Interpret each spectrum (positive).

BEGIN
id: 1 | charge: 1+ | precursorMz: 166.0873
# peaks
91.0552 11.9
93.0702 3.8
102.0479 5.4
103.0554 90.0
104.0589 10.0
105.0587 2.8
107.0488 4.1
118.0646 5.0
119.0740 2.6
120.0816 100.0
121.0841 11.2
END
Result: Phenylalanine, NC(Cc1ccccc1)C(=O)O; C9H11NO2, [M+H]+. No standard was run. Class: Carboxylic acids and derivatives. (p = 0.93). Observed at 35 s.
Chance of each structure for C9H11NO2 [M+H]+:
- Phenylalanine, NC(Cc1ccccc1)C(=O)O: 93%
- not listed: 7%
Peak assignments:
- 120.0816 C8H10N+ phenylalanine immonium
- 118.0646 C8H8N+ loss of CH4O2
- 107.0488 C7H7O+ loss of C2H5NO
- 103.0554 C8H7+ loss of CH5NO2
- 91.0552 C7H7+ benzyl/tropylium

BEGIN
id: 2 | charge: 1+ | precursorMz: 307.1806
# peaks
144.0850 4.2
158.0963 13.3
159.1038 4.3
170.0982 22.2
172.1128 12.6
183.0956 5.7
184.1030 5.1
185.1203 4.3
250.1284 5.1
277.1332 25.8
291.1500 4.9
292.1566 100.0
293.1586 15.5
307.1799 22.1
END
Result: Ion formula probably C20H23N2O+. (p = 0.86). Observed at 318 s.
Peak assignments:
- 307.1799 precursor
- 291.1500 C19H19N2O+ loss of CH4
- 277.1332 C18H17N2O+ loss of C2H6
- 172.1128 C12H14N+
- 170.0982 C12H12N+
- 158.0963 C11H12N+

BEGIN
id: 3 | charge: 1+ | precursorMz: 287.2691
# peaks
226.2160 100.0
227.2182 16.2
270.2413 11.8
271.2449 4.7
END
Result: C16H35N2O2+; most likely C16H34N2O2 as [M+H]+. No structure assigned. (p = 0.99). Observed at 350 s.
Chance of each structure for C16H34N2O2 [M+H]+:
- N-[2-(2-hydroxyethylamino)ethyl]dodecanamide, CCCCCCCCCCCC(=O)NCCNCCO: 47%
- N-(2-aminoethyl)-N-(2-hydroxyethyl)dodecanamide, CCCCCCCCCCCC(=O)N(CCN)CCO: 5%
- not listed: 48%
Peak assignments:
- 270.2413 C16H32NO2+ loss of NH3
- 226.2160 C14H28NO+ loss of C2H7NO

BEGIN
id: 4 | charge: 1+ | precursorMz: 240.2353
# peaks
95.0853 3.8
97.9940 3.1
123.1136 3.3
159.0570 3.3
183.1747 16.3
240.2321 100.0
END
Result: Ion formula C15H30NO+; adduct and structure open. (p = 0.90). Observed at 356 s.
Peak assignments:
- 240.2321 precursor
- 183.1747 C12H23O+ loss of C3H7N
- 95.0853 C7H11+

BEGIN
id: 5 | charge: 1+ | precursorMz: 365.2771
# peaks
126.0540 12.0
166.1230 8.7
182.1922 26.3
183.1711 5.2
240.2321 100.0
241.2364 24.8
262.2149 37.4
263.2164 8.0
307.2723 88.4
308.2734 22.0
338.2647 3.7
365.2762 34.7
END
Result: [M+Na]+ of C19H38N2O3: Lauramidopropyl betaine, CCCCCCCCCCCC(=O)NCCC[N+](C)(C)CC(=O)[O-], or an isomer much like it. Class: Carboxylic acids and derivatives. (p = 0.97). Observed at 357 s.
Chance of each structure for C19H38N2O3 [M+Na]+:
- Lauramidopropyl betaine, CCCCCCCCCCCC(=O)NCCC[N+](C)(C)CC(=O)[O-]: 97%
- not listed: 3%
Peak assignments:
- 365.2762 precursor
- 240.2321 C15H30NO+
- 182.1922 C12H24N+
- 166.1230 C10H16NO+

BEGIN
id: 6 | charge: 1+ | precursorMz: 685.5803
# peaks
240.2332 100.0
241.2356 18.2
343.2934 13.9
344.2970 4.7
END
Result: Ion formula C38H77N4O6+; adduct and structure open. (p = 0.97). Observed at 357 s.
Chance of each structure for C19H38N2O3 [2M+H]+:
- Lauramidopropyl betaine, CCCCCCCCCCCC(=O)NCCC[N+](C)(C)CC(=O)[O-]: 30%
- not listed: 70%
Peak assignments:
- 343.2934 C19H39N2O3+
- 240.2332 C15H30NO+

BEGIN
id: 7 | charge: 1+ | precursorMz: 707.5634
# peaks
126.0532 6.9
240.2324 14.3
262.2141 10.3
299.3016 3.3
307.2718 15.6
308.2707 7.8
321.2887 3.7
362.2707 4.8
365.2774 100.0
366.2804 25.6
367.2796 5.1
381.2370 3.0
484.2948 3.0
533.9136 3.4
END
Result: Ion formula C38H76N4NaO6+; adduct and structure open. Class: Carboxylic acids and derivatives. (p = 0.98). Observed at 357 s.
Peak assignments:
- 240.2324 C15H30NO+

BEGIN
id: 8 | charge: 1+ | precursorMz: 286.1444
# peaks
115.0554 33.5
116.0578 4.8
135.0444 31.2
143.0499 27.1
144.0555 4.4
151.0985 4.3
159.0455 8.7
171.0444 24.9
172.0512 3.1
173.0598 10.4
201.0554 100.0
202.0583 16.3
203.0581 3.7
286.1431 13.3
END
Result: [M+H]+, C17H19NO3, O=C(C=CC=Cc1ccc2c(c1)OCO2)N1CCCCC1, Piperine [level 2]. Belongs to Alkaloids and derivatives. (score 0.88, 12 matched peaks). Observed at 382 s.
Peak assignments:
- 286.1431 precursor
- 201.0554 C12H9O3+ (*C(=O)C=CC=Cc1ccc2c(c1)OCO2)
- 173.0598 C11H9O2+ (*C=CC=Cc1ccc2c(c1)OCO2)
- 171.0444 C11H7O2+
- 159.0455 C10H7O2+
- 143.0499 C10H7O+
- 135.0444 C8H7O2+
- 115.0554 C9H7+

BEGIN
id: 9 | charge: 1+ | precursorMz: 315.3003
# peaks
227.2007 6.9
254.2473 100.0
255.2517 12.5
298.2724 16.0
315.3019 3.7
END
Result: C18H39N2O2+; most likely C18H38N2O2 as [M+H]+. No structure assigned. (p = 0.99). Observed at 398 s.
Chance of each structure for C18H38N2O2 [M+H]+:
- N-[2-(2-hydroxyethylamino)ethyl]tetradecanamide, CCCCCCCCCCCCCC(=O)NCCNCCO: 30%
- N-(2-aminoethyl)-N-(2-hydroxyethyl)tetradecanamide, CCCCCCCCCCCCCC(=O)N(CCN)CCO: 7%
- not listed: 63%
Peak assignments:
- 315.3019 precursor
- 298.2724 C18H36NO2+ loss of NH3
- 254.2473 C16H32NO+ loss of C2H7NO
- 227.2007 C14H27O2+ loss of C4H12N2

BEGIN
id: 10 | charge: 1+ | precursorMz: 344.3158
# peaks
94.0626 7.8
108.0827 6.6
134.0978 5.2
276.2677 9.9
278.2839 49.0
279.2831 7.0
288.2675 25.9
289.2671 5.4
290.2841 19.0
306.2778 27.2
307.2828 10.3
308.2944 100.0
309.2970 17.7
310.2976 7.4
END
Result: C20H42NO3+; most likely C20H41NO3 as [M+H]+. No structure assigned. (p = 0.98). Observed at 421 s.
Peak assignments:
- 308.2944 C20H38NO+ loss of 2 H2O
- 290.2841 C20H36N+ loss of 3 H2O
- 278.2839 C19H36N+ loss of CH6O3
- 276.2677 C19H34N+ loss of CH8O3
- 134.0978 C9H12N+

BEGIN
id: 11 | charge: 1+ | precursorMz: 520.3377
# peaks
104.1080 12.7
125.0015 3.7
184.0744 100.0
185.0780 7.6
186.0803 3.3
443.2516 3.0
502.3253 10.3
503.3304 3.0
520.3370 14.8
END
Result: [M+H]+ of LPC 18:2, C26H50NO7P (rule-based lipid annotation). Observed at 438 s.
Peak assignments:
- 520.3370 precursor
- 502.3253 C26H49NO6P+ loss of H2O
- 104.1080 C5H14NO+

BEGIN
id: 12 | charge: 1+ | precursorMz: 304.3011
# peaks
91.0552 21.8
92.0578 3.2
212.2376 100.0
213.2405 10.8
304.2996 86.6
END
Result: [M]+ of C21H38N: Benzododecinium, CCCCCCCCCCCC[N+](C)(C)Cc1ccccc1, or an isomer much like it. Class: Benzene and substituted derivatives. (p = 0.97). Observed at 448 s.
Chance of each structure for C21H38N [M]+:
- Benzododecinium, CCCCCCCCCCCC[N+](C)(C)Cc1ccccc1: 97%
- not listed: 3%
Peak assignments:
- 304.2996 precursor
- 212.2376 C14H30N+ loss of C7H8
- 91.0552 C7H7+

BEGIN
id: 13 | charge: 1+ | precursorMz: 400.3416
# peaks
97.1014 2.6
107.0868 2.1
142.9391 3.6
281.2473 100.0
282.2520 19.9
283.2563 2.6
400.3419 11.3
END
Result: C23H46NO4+; most likely C23H46NO4 as [M]+. No structure assigned. (p = 0.96). Observed at 449 s.
Chance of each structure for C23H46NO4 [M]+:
- CCCCCCC=CCCCCCCCC(=O)OCC[N+](C)(CCO)CCO: 25%
- 2-[(3S)-3-acetyloxyhexadecanoyl]oxyethyl-trimethylazanium, CCCCCCCCCCCCCC(CC(=O)OCC[N+](C)(C)C)OC(C)=O: 9%
- not listed: 66%
Peak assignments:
- 400.3419 precursor
- 281.2473 C18H33O2+

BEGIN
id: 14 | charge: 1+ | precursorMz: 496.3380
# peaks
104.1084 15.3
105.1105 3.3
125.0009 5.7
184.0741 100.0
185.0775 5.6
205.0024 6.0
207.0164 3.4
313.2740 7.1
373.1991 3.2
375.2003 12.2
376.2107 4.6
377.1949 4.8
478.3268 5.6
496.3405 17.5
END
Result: lysophosphatidylcholine; LPC 16:0; C24H50NO7P; [M+H]+. Observed at 455 s.
Peak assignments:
- 496.3405 precursor
- 478.3268 C24H49NO6P+ loss of H2O
- 313.2740 C19H37O3+
- 125.0009 C2H6O4P+
- 104.1084 C5H14NO+

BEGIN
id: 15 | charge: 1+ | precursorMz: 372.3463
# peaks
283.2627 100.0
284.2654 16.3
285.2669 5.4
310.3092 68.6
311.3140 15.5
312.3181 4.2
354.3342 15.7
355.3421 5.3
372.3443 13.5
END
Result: C22H46NO3+; most likely C22H45NO3 as [M+H]+. No structure assigned. (p = 0.82). Observed at 485 s.
Chance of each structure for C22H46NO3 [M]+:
- 2-hexadecanoyloxyethyl-(2-hydroxyethyl)-dimethylazanium, CCCCCCCCCCCCCCCC(=O)OCC[N+](C)(C)CCO: 11%
- not listed: 89%
Peak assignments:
- 372.3443 precursor
- 354.3342 C22H44NO2+ loss of H2O
- 310.3092 C20H40NO+ loss of C2H6O2
- 283.2627 C18H35O2+ loss of C4H11NO

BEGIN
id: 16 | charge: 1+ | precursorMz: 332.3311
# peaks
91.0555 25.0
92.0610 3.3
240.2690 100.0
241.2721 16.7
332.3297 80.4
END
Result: [M]+ of C23H42N: Benzyl-dimethyl-tetradecylammonium, CCCCCCCCCCCCCC[N+](C)(C)Cc1ccccc1, or an isomer much like it. Class: Benzene and substituted derivatives. (p = 0.97). Observed at 494 s.
Chance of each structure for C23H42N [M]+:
- Benzyl-dimethyl-tetradecylammonium, CCCCCCCCCCCCCC[N+](C)(C)Cc1ccccc1: 97%
- not listed: 3%
Peak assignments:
- 332.3297 precursor
- 240.2690 C16H34N+ loss of C7H8
- 91.0555 C7H7+

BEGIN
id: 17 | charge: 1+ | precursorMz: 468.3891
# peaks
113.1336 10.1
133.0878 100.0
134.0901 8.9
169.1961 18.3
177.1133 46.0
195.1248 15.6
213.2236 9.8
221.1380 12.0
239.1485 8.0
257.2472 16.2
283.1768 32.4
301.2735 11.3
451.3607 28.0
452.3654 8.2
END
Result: Ion formula C24H54NO7+; adduct and structure open. Class: Organooxygen compounds. (p = 1.00). Observed at 510 s.
Peak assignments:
- 451.3607 C24H51O7+ loss of NH3
- 283.1768 C12H27O7+
- 257.2472 C16H33O2+
- 239.1485 C10H23O6+
- 213.2236 C14H29O+
- 169.1961 C12H25+
- 113.1336 C8H17+

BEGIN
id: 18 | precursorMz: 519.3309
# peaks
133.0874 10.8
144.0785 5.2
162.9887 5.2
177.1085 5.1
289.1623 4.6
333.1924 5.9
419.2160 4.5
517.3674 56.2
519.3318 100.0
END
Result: Not annotated. Observed at 518 s.

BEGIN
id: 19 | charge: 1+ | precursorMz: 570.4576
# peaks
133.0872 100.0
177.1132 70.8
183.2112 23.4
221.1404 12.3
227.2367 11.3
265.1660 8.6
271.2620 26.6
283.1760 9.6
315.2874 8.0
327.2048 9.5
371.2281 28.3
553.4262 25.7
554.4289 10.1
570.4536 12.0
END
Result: C29H64NO9+; most likely C29H60O9 as [M+NH4]+. No structure assigned. Class: Organooxygen compounds. (p = 0.99). Observed at 535 s.
Chance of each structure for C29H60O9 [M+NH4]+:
- CCCCCCCCCCCCCOCCOCCOCCOCCOCCOCCOCCOCCO: 28%
- CC(C)CCCCCCCCCCOCCOCCOCCOCCOCCOCCOCCOCCO: 10%
- not listed: 62%
Peak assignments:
- 570.4536 precursor
- 553.4262 C29H61O9+ loss of NH3
- 371.2281 C16H35O9+
- 327.2048 C14H31O8+
- 283.1760 C12H27O7+
- 271.2620 C17H35O2+
- 265.1660 C12H25O6+
- 227.2367 C15H31O+
- 183.2112 C13H27+
- 177.1132 C8H17O4+
- 133.0872 C6H13O3+

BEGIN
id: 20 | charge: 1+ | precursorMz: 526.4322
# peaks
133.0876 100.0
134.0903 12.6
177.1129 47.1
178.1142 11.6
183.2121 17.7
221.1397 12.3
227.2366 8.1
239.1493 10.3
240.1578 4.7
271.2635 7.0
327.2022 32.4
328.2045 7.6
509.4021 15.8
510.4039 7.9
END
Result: C27H60NO8+; most likely C27H56O8 as [M+NH4]+. No structure assigned. Class: Organooxygen compounds. (p = 0.99). Observed at 538 s.
Chance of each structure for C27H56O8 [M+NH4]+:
- CCCCCCCCCCCCCOCCOCCOCCOCCOCCOCCOCCO: 23%
- CC(C)CCCCCCCCCCOCCOCCOCCOCCOCCOCCOCCO: 15%
- not listed: 62%
Peak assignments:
- 510.4039 C26H56NO8+ loss of CH4
- 509.4021 C27H57O8+ loss of NH3
- 327.2022 C14H31O8+
- 271.2635 C17H35O2+
- 240.1578 C13H22NO3+
- 239.1493 C10H23O6+
- 227.2366 C15H31O+
- 183.2121 C13H27+

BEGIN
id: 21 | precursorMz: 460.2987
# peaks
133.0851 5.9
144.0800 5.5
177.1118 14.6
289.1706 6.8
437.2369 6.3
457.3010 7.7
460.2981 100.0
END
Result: Unassigned. Observed at 548 s.

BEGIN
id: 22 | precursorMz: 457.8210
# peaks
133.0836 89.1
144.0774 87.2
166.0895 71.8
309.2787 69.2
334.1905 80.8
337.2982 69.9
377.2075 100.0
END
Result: Not annotated. Observed at 549 s.

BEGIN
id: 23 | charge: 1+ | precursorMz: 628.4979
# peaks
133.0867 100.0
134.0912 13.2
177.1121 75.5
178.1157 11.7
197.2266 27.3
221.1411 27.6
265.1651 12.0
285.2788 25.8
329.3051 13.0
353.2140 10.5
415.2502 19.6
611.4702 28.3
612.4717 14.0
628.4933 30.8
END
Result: Ion formula C32H70NO10+; adduct and structure open. Class: Organooxygen compounds. (p = 1.00). Observed at 560 s.
Peak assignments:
- 628.4933 precursor
- 611.4702 C32H67O10+ loss of NH3
- 415.2502 C18H39O10+
- 329.3051 C20H41O3+
- 285.2788 C18H37O2+
- 265.1651 C12H25O6+
- 197.2266 C14H29+
- 177.1121 C8H17O4+
- 133.0867 C6H13O3+

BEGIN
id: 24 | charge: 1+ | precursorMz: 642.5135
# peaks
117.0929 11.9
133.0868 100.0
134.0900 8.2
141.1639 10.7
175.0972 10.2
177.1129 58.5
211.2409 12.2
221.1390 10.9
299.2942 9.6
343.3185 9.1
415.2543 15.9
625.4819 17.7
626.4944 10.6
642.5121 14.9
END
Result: C33H72NO10+; most likely C33H68O10 as [M+NH4]+. No structure assigned. Class: Organooxygen compounds. (p = 0.99). Observed at 589 s.
Chance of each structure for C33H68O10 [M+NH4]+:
- CCCCCCCCCCCCCCCOCCOCCOCCOCCOCCOCCOCCOCCOCCO: 45%
- not listed: 55%
Peak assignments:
- 642.5121 precursor
- 625.4819 C33H69O10+ loss of NH3
- 415.2543 C18H39O10+
- 343.3185 C21H43O3+
- 299.2942 C19H39O2+
- 221.1390 C10H21O5+
- 211.2409 C15H31+
- 177.1129 C8H17O4+
- 175.0972 C8H15O4+
- 141.1639 C10H21+
- 133.0868 C6H13O3+

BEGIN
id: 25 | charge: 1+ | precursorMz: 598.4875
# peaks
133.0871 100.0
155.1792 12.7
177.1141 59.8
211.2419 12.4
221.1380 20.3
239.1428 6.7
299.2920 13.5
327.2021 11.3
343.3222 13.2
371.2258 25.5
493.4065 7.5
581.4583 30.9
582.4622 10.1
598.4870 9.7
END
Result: Ion formula C31H68NO9+; adduct and structure open. Class: Organooxygen compounds. (p = 0.94). Observed at 591 s.
Peak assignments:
- 598.4870 precursor
- 581.4583 C31H65O9+ loss of NH3
- 493.4065 C27H57O7+
- 371.2258 C16H35O9+
- 327.2021 C14H31O8+
- 299.2920 C19H39O2+
- 239.1428 C17H19O+
- 211.2419 C15H31+
- 155.1792 C11H23+

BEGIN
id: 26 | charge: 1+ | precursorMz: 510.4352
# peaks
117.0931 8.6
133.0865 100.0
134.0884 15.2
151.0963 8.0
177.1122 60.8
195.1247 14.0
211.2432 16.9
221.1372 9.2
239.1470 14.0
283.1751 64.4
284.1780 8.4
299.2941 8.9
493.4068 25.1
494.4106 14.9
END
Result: C27H60NO7+; most likely C27H56O7 as [M+NH4]+. No structure assigned. Class: Organooxygen compounds. (p = 0.97). Observed at 596 s.
Chance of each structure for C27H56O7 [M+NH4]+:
- CCCCCCCCCCCCCCCOCCOCCOCCOCCOCCOCCO: 45%
- not listed: 55%
Peak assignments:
- 494.4106 C26H56NO7+ loss of CH4
- 493.4068 C27H57O7+ loss of NH3
- 283.1751 C12H27O7+
- 239.1470 C10H23O6+
- 211.2432 C15H31+
- 151.0963 C6H15O4+

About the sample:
Study organism: Homo sapiens
Instrument: maXis
Material: child mattress dust
Health: no asthma
Dataset: Mattress Dust
Accession: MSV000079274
